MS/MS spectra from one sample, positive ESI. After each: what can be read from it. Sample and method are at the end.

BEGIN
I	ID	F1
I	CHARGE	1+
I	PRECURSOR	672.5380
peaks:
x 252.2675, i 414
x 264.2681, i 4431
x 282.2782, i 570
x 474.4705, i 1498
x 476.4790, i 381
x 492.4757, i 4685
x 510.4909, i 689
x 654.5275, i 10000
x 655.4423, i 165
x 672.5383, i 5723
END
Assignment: [M+H]+ of HexCer 18:1;O2/14:0, C38H73NO8 (rule-based lipid annotation). Elutes at 326 s.
Fragment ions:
- 252.2675: C17H34N+
- 264.2681: C18H34N+
- 282.2782: C18H36NO+
- 492.4757: C32H62NO2+
- 510.4909: C32H64NO3+
- 654.5275: C38H72NO7+ loss of H2O
- 672.5383: C38H74NO8+ precursor

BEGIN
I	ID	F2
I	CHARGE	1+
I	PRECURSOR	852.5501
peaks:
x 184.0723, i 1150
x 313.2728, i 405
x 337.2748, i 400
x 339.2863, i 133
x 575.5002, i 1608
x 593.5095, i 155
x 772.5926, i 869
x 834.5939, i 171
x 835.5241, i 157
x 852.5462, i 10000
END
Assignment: Level 3: PC 42:11 | C50H78NO8P | [M+H]+. Elutes at 320 s.
Fragment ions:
- 184.0723: C5H15NO4P+
- 313.2728: C19H37O3+
- 337.2748: C21H37O3+
- 575.5002: C37H67O4+
- 835.5241: C50H76O8P+ loss of NH3
- 852.5462: C50H79NO8P+ precursor

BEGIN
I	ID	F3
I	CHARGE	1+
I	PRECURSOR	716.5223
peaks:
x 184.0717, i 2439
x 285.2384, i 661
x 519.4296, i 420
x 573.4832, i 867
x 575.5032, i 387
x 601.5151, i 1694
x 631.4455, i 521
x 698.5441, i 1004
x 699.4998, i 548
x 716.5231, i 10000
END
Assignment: Ion formula probably C39H75NO8P+. Likely class: Glycerophospholipids. Estimated probability 0.82. Elutes at 330 s.
Fragment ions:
- 184.0717: C9H12O4+•
- 575.5032: C37H67O4+
- 631.4455: C38H64O5P+ loss of CH11NO3
- 699.4998: C39H72O8P+ loss of NH3
- 716.5231: C39H75NO8P+ precursor

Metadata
Organism or sample type: Mus musculus
Study design: Lipidomics of plasma, kidney, sciatic nerve and retina from control (db/m) and diabetic (db/db) mice. The study compares diabetic with control animals within each tissue to look at microvascular complications.
Sample metadata: enos background: +/+; health: control; material: sciatic nerve; genotype: db/m
Project: Metabolomics Workbench ST000672 - GNPS - Diabetic Microvascular Plasma/Tissue Comparison (part II)
